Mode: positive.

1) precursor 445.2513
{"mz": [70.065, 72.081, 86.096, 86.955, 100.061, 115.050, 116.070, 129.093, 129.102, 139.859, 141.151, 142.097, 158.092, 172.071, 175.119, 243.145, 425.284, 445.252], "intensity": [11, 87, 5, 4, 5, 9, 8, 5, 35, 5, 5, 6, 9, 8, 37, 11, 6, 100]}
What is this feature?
C17H33N8O6+; most likely C17H32N8O6 as [M+H]+. No structure assigned. Confidence 0.93. Retention 2.6 min.
Assigned peaks: 445.252 = C17H33N8O6+ (precursor); 243.145 = C10H19N4O3+; 175.119 = C6H15N4O2+; 172.071 = C6H10N3O3+; 158.092 = C6H12N3O2+; 142.097 = C6H12N3O+; 129.102 = C6H13N2O+; 116.070 = C5H10NO2+; 115.050 = C4H7N2O2+; 86.096 = C5H12N+; 72.081 = C4H10N+; 70.065 = C4H8N+

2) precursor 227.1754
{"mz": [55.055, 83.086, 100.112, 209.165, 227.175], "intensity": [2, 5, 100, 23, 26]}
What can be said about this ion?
Ion formula C12H23N2O2+; adduct and structure open. Confidence 1.00. Retention 1.2 min.
Assigned peaks: 227.175 = C12H23N2O2+ (precursor); 209.165 = C12H21N2O+ loss of H2O; 100.112 = C6H14N+; 83.086 = C6H11+

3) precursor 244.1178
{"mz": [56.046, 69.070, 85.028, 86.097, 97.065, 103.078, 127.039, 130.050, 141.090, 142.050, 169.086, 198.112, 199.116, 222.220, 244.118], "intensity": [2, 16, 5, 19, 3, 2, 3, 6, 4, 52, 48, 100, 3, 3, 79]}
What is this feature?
C11H18NO5+; most likely C11H17NO5 as [M+H]+. No structure assigned. Confidence 0.84. Retention 1.0 min.
Possible structures for C11H17NO5 [M+H]+ (probability): 0.37 CC(C)CC(C(=O)O)N1CC(C(=O)O)CC1=O; 0.05 CCC(C)C(C(=O)O)N1CC(C(=O)O)CC1=O; 0.58 other
Assigned peaks: 244.118 = C11H18NO5+ (precursor); 198.112 = C10H16NO3+ loss of CH2O2; 169.086 = C9H13O3+ loss of C2H5NO2; 142.050 = C6H8NO3+; 130.050 = C5H8NO3+; 86.097 = C5H12N+; 85.028 = C4H5O2+; 69.070 = C5H9+

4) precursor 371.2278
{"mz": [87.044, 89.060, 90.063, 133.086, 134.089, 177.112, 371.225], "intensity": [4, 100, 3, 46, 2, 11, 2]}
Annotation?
C16H34O9, seen as [M+H]+; assigned to Octaethylene glycol, OCCOCCOCCOCCOCCOCCOCCOCCO. Confidence 0.92. Retention 2.5 min.
Possible structures for C16H34O9 [M+H]+ (probability): 0.92 Octaethylene glycol, OCCOCCOCCOCCOCCOCCOCCOCCO; 0.08 other
Assigned peaks: 371.225 = C16H35O9+ (precursor); 177.112 = C8H17O4+ (*CCOCCOCCOCCO); 133.086 = C6H13O3+ (*CCOCCOCCO); 89.060 = C4H9O2+ (*CCOCCO); 87.044 = C4H7O2+

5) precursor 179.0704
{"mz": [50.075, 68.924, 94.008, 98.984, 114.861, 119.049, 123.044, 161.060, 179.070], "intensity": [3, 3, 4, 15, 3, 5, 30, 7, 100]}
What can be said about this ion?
Ion formula C10H11O3+; adduct and structure open. Confidence 0.98. Retention 1.3 min.
Assigned peaks: 179.070 = C10H11O3+ (precursor); 161.060 = C10H9O2+ loss of H2O; 123.044 = C7H7O2+ loss of C3H4O; 119.049 = C8H7O+ loss of C2H4O2

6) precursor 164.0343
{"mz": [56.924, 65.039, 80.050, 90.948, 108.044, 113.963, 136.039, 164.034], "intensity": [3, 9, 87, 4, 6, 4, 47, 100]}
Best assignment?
Ion formula C8H6NO3+; adduct and structure open. Confidence 1.00. Retention 1.9 min.
Assigned peaks: 164.034 = C8H6NO3+ (precursor); 136.039 = C7H6NO2+ loss of CO; 108.044 = C6H6NO+ loss of C2O2; 80.050 = C5H6N+ loss of C3O3; 65.039 = C5H5+ loss of C3HNO3

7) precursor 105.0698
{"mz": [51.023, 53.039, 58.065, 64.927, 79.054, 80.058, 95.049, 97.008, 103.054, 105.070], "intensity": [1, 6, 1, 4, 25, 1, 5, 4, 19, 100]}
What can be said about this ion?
Ion formula C8H9+; adduct and structure open. Confidence 1.00. Retention 2.8 min.
Assigned peaks: 105.070 = C8H9+ (precursor); 79.054 = C6H7+ loss of C2H2; 53.039 = C4H5+ loss of C4H4

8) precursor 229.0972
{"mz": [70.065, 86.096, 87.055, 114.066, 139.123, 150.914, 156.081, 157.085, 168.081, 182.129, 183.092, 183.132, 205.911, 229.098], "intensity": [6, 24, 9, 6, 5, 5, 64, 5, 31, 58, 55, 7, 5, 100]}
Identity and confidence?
Ion formula C13H13N2O2+; adduct and structure open. Confidence 1.00. Retention 0.8 min.
Possible structures for C13H12N2O2 [M+H]+ (probability): 0.24 1,2,3,4-tetrahydroazepino[4,5-b]indole-2-carboxylic acid, O=C(O)C1CC2=c3ccccc3=NC2=CCN1; 0.22 CC1=NC(C(=O)O)Cc2c1[nH]c1ccccc21; 0.12 1,4,10,10a-tetrahydrophenazine-1-carboxylic acid, O=C(O)C1C=CCC2=Nc3ccccc3NC21; 0.42 other
Assigned peaks: 229.098 = C13H13N2O2+ (precursor); 183.092 = C12H11N2+ loss of CH2O2; 168.081 = C12H10N+ loss of CH3NO2; 156.081 = C11H10N+ loss of C2H3NO2; 87.055 = C3H7N2O+; 70.065 = C4H8N+

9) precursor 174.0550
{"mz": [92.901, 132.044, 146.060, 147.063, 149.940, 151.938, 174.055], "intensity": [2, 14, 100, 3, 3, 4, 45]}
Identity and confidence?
Ion formula C10H8NO2+; adduct and structure open. Confidence 1.00. Retention 2.5 min.
Possible structures (probability): 0.26 (2-oxo-2,3-dihydro-1H-indol-3-yl)acetic acid, O=C(O)CC1C(O)=Nc2ccccc21 as [M+H-H2O]+; 0.04 N-Phenylmaleimide, O=C1C=CC(=O)N1c1ccccc1 as [M+H]+; 0.70 other
Assigned peaks: 174.055 = C10H8NO2+ (precursor); 146.060 = C9H8NO+ loss of CO; 132.044 = C8H6NO+ loss of C2H2O

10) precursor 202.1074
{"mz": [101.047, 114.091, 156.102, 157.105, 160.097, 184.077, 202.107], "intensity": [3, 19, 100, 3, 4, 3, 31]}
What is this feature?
C9H16NO4+; most likely C9H15NO4 as [M+H]+. No structure assigned. Confidence 0.98. Retention 2.5 min.
Assigned peaks: 202.107 = C9H16NO4+ (precursor); 156.102 = C8H14NO2+ loss of CH2O2; 114.091 = C6H12NO+ loss of C3H4O3

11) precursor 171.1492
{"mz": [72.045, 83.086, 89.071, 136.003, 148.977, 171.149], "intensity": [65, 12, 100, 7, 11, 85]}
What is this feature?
C9H19N2O+; most likely C9H18N2O as [M+H]+. No structure assigned. Confidence 0.90. Retention 0.8 min.
Possible structures for C9H18N2O [M+H]+ (probability): 0.28 3-Cyclohexyl-1,1-dimethylurea, CN(C)C(=O)NC1CCCCC1; 0.72 other
Assigned peaks: 171.149 = C9H19N2O+ (precursor); 89.071 = C3H9N2O+ loss of C6H10; 83.086 = C6H11+ loss of C3H8N2O; 72.045 = C3H6NO+ loss of C6H13N

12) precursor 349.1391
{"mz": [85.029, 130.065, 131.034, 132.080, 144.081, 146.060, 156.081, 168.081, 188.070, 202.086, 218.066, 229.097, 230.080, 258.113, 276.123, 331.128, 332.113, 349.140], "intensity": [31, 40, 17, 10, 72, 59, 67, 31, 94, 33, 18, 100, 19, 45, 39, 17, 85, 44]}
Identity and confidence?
Ion formula C17H21N2O6+; adduct and structure open. Confidence 1.00. Retention 0.8 min.
Assigned peaks: 349.140 = C17H21N2O6+ (precursor); 332.113 = C17H18NO6+ loss of NH3; 331.128 = C17H19N2O5+ loss of H2O; 276.123 = C15H18NO4+ loss of C2H3NO2; 258.113 = C15H16NO3+ loss of C2H5NO3; 230.080 = C13H12NO3+; 229.097 = C13H13N2O2+; 218.066 = C8H12NO6+; 202.086 = C12H12NO2+; 188.070 = C11H10NO2+; 168.081 = C12H10N+; 156.081 = C11H10N+; 146.060 = C9H8NO+; 144.081 = C10H10N+; 132.080 = C9H10N+; 131.034 = C5H7O4+; 130.065 = C9H8N+; 85.029 = C4H5O2+

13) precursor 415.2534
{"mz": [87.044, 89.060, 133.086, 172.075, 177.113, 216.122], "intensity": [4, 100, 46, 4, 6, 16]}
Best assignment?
C18H38O10, seen as [M+H]+; assigned to Nonaethylene glycol, OCCOCCOCCOCCOCCOCCOCCOCCOCCO. Confidence 0.91. Retention 2.6 min.
Possible structures for C18H38O10 [M+H]+ (probability): 0.91 Nonaethylene glycol, OCCOCCOCCOCCOCCOCCOCCOCCOCCO; 0.09 other
Assigned peaks: 133.086 = C6H13O3+ (*CCOCCOCCO); 89.060 = C4H9O2+ (*CCOCCO)

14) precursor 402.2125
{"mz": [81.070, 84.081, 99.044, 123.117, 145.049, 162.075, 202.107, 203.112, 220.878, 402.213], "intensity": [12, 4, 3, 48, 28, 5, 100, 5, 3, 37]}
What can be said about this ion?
Ion formula C19H32NO8+; adduct and structure open. Likely class: Carboxylic acids and derivatives. Confidence 0.98. Retention 2.1 min.
Assigned peaks: 402.213 = C19H32NO8+ (precursor); 202.107 = C9H16NO4+; 162.075 = C6H12NO4+; 145.049 = C6H9O4+; 123.117 = C9H15+; 84.081 = C5H10N+; 81.070 = C6H9+

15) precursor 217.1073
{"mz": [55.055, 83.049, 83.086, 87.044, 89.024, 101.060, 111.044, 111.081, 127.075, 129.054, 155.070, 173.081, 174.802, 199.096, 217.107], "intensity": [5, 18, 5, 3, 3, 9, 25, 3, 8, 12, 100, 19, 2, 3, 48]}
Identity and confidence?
C10H17O5+; most likely C10H16O5 as [M+H]+. No structure assigned. Confidence 0.88. Retention 2.8 min.
Possible structures (probability): 0.30 Lactone G (AA-DEG), O=C1CCCCC(=O)OCCOCCO1 as [M+H]+; 0.14 bis(2-hydroxyethyl) hexanedioate, O=C(CCCCC(=O)OCCO)OCCO as [M+H-H2O]+; 0.56 other
Assigned peaks: 217.107 = C10H17O5+ (precursor); 173.081 = C8H13O4+ loss of C2H4O; 155.070 = C8H11O3+ loss of C2H6O2; 129.054 = C6H9O3+ loss of C4H8O2; 127.075 = C7H11O2+ loss of C3H6O3; 111.044 = C6H7O2+; 101.060 = C5H9O2+; 83.086 = C6H11+; 83.049 = C5H7O+; 55.055 = C4H7+

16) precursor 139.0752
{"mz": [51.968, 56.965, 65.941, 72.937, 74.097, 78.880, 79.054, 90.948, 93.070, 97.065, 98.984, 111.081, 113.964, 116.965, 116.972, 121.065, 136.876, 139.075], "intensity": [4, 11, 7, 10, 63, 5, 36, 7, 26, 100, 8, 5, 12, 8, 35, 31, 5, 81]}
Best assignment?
Ion formula C8H11O2+; adduct and structure open. Confidence 1.00. Retention 1.0 min.
Possible structures for C8H10O2 [M+H]+ (probability): 0.25 3-Acetyl-2,5-dimethylfuran, CC(=O)c1cc(C)oc1C; 0.04 3-prop-2-enylidenepentane-2,4-dione, C=CC=C(C(C)=O)C(C)=O; 0.04 1-(5-methylfuran-2-yl)propan-2-one, CC(=O)Cc1ccc(C)o1; 0.03 [(1Z,3Z)-hexa-1,3,5-trienyl] acetate, C=CC=CC=COC(C)=O; 0.64 other
Assigned peaks: 139.075 = C8H11O2+ (precursor); 121.065 = C8H9O+ loss of H2O; 111.081 = C7H11O+ loss of CO; 97.065 = C6H9O+ loss of C2H2O; 93.070 = C7H9+ loss of CH2O2; 79.054 = C6H7+ loss of C2H4O2

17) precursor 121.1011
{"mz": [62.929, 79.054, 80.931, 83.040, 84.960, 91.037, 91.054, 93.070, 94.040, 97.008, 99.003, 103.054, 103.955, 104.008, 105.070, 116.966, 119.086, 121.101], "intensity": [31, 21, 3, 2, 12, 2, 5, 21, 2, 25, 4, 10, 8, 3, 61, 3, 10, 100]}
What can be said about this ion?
Ion formula C9H13+; adduct and structure open. Confidence 1.00. Retention 2.4 min.
Assigned peaks: 121.101 = C9H13+ (precursor); 105.070 = C8H9+ loss of CH4; 93.070 = C7H9+ loss of C2H4; 91.054 = C7H7+ loss of C2H6; 79.054 = C6H7+ loss of C3H6

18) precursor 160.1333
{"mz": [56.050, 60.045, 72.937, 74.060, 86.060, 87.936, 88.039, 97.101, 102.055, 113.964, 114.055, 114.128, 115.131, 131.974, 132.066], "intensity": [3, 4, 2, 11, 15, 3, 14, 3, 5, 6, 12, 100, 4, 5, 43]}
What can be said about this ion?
Ion formula C8H18NO2+; adduct and structure open. Confidence 1.00. Retention 2.0 min.
Assigned peaks: 114.128 = C7H16N+ loss of CH2O2; 102.055 = C4H8NO2+ loss of C4H10; 88.039 = C3H6NO2+ loss of C5H12; 86.060 = C4H8NO+ loss of C4H10O; 74.060 = C3H8NO+ loss of C5H10O; 60.045 = C2H6NO+

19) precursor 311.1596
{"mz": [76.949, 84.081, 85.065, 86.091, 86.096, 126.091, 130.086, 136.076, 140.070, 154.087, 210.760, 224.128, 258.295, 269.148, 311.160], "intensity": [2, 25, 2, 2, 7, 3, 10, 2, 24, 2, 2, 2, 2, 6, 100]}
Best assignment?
C15H23N2O5+; most likely C15H22N2O5 as [M+H]+. No structure assigned. Likely class: Carboxylic acids and derivatives. Confidence 0.95. Retention 0.9 min.
Possible structures for C15H22N2O5 [M+H]+ (probability): 0.07 COc1cn(CCCCC(NC(C)=O)C(=O)O)c(C)cc1=O (in silico); 0.03 CCc1c(O)c(=O)ccn1CCCCC(NC(C)=O)C(=O)O (in silico); 0.90 other
Assigned peaks: 311.160 = C15H23N2O5+ (precursor); 224.128 = C12H18NO3+ loss of C3H5NO2; 154.087 = C8H12NO2+; 140.070 = C7H10NO2+; 136.076 = C8H10NO+; 130.086 = C6H12NO2+; 126.091 = C7H12NO+; 86.096 = C5H12N+; 85.065 = C5H9O+; 84.081 = C5H10N+

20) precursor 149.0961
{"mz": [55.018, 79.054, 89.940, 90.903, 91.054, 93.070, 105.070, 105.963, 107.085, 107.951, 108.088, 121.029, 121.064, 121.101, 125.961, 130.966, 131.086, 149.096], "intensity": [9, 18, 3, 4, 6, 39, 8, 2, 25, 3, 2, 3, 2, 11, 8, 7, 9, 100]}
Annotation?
Ion formula C10H13O+; adduct and structure open. Confidence 1.00. Retention 2.6 min.
Assigned peaks: 149.096 = C10H13O+ (precursor); 131.086 = C10H11+ loss of H2O; 121.101 = C9H13+ loss of CO; 121.064 = C8H9O+ loss of C2H4; 107.085 = C8H11+ loss of C2H2O; 105.070 = C8H9+ loss of C2H4O; 93.070 = C7H9+ loss of C3H4O; 91.054 = C7H7+ loss of C3H6O; 79.054 = C6H7+ loss of C4H6O; 55.018 = C3H3O+ loss of C7H10

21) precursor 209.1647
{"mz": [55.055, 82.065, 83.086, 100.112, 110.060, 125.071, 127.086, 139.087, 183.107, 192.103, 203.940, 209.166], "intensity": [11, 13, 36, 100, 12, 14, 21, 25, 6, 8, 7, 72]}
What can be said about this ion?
Ion formula C12H21N2O+; adduct and structure open. Confidence 1.00. Retention 1.2 min.
Assigned peaks: 209.166 = C12H21N2O+ (precursor); 139.087 = C7H11N2O+ loss of C5H10; 127.086 = C6H11N2O+ loss of C6H10; 125.071 = C6H9N2O+ loss of C6H12; 110.060 = C6H8NO+ loss of C6H13N; 100.112 = C6H14N+; 83.086 = C6H11+; 82.065 = C5H8N+; 55.055 = C4H7+

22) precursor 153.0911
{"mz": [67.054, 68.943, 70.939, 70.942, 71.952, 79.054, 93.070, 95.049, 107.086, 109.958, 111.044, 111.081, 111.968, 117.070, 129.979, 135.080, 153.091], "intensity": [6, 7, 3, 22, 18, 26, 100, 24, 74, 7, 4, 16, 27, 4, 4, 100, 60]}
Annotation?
Ion formula C9H13O2+; adduct and structure open. Confidence 1.00. Retention 2.2 min.
Assigned peaks: 153.091 = C9H13O2+ (precursor); 135.080 = C9H11O+ loss of H2O; 117.070 = C9H9+ loss of 2 H2O; 111.081 = C7H11O+ loss of C2H2O; 111.044 = C6H7O2+ loss of C3H6; 107.086 = C8H11+ loss of CH2O2; 95.049 = C6H7O+ loss of C3H6O; 93.070 = C7H9+ loss of C2H4O2; 79.054 = C6H7+ loss of C3H6O2; 67.054 = C5H7+ loss of C4H6O2

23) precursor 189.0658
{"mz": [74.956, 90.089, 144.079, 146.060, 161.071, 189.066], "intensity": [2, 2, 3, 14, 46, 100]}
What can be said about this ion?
C10H9N2O2+; most likely C10H8N2O2 as [M+H]+. No structure assigned. Confidence 0.90. Retention 2.7 min.
Assigned peaks: 189.066 = C10H9N2O2+ (precursor); 161.071 = C9H9N2O+ loss of CO; 146.060 = C9H8NO+ loss of HNCO

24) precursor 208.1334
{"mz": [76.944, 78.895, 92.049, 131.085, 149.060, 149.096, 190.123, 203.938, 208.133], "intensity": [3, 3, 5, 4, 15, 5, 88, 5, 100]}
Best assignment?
Ion formula C12H18NO2+; adduct and structure open. Confidence 1.00. Retention 2.2 min.
Assigned peaks: 208.133 = C12H18NO2+ (precursor); 190.123 = C12H16NO+ loss of H2O; 149.096 = C10H13O+ loss of C2H5NO; 149.060 = C9H9O2+ loss of C3H9N; 131.085 = C10H11+ loss of C2H7NO2; 92.049 = C6H6N+

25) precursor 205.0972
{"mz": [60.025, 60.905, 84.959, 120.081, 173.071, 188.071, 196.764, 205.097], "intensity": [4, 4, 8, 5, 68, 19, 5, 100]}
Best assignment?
C11H13N2O2+; most likely C11H12N2O2 as [M+H]+. No structure assigned. Confidence 0.92. Retention 1.4 min.
Assigned peaks: 205.097 = C11H13N2O2+ (precursor); 188.071 = C11H10NO2+ loss of NH3; 173.071 = C10H9N2O+ loss of CH4O; 120.081 = C8H10N+ loss of C3H3NO2

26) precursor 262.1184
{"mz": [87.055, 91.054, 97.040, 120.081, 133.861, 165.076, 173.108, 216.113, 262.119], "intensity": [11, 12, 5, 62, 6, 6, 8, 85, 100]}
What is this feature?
C13H16N3O3+; most likely C13H15N3O3 as [M+H]+. No structure assigned. Confidence 0.89. Retention 2.1 min.
Assigned peaks: 262.119 = C13H16N3O3+ (precursor); 216.113 = C12H14N3O+ loss of CH2O2; 173.108 = C11H13N2+ loss of C2H3NO3; 120.081 = C8H10N+; 97.040 = C4H5N2O+; 91.054 = C7H7+; 87.055 = C3H7N2O+

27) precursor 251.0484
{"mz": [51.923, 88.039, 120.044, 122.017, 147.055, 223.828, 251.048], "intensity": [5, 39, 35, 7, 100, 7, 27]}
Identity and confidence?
C11H11N2O3S+; most likely C11H10N2O3S as [M+H]+. No structure assigned. Confidence 0.81. Retention 1.6 min.
Possible structures for C11H10N2O3S [M+H]+ (probability): 0.05 O=C(O)C1CSC(c2nc3ccccc3o2)N1 (in silico); 0.03 O=C(O)C1CSC2(N1)C(=O)Nc1ccccc12; 0.03 O=C(O)C1CSC2Nc3ccccc3C(=O)N21 (in silico); 0.89 other
Assigned peaks: 251.048 = C11H11N2O3S+ (precursor); 147.055 = C8H7N2O+; 120.044 = C7H6NO+; 88.039 = C3H6NO2+

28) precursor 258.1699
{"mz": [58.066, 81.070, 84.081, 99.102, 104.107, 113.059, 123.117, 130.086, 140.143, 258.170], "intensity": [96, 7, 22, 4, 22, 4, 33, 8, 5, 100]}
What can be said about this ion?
Ion formula C13H24NO4+; adduct and structure open. Confidence 1.00. Retention 0.8 min.
Assigned peaks: 258.170 = C13H24NO4+ (precursor); 140.143 = C9H18N+; 130.086 = C6H12NO2+; 123.117 = C9H15+; 104.107 = C5H14NO+; 84.081 = C5H10N+; 81.070 = C6H9+; 58.066 = C3H8N+

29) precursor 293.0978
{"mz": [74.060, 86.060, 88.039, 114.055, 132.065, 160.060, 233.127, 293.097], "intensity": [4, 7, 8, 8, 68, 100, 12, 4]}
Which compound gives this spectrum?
[M+H]+, C10H16N2O8, N(CCN(CC(=O)O)CC(=O)O)(CC(=O)O)CC(=O)O, EDTA [level 2]. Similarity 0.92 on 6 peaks. Retention 2.8 min.
Assigned peaks: 293.097 = C10H17N2O8+ (precursor); 160.060 = C6H10NO4+ (*CCN(CC(=O)O)CC(=O)O); 132.065 = C5H10NO3+; 114.055 = C5H8NO2+; 88.039 = C3H6NO2+; 86.060 = C4H8NO+; 74.060 = C3H8NO+

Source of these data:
Organism: Mus musculus
MS platform: Q Exactive
Preparation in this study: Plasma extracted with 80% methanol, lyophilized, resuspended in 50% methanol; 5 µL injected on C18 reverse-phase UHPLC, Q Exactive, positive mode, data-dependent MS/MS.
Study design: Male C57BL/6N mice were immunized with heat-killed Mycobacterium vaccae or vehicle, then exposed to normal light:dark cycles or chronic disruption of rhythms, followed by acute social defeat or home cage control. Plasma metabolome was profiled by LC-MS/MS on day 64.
Sample: setting: chronic disruption of rhythms; method: C18 reverse phase, positive mode, Q Exactive; latitude and longitude as deposited: 40.10 N, 107.25 W; treatment: heat-killed Mycobacterium vaccae immunization; time: day 64; material: blood plasma; strain: C57BL/6N; social defeat: no (home cage control)
Project: ONR Primary - plasma
Tags: GNPS, sleep, metabolomics
MassIVE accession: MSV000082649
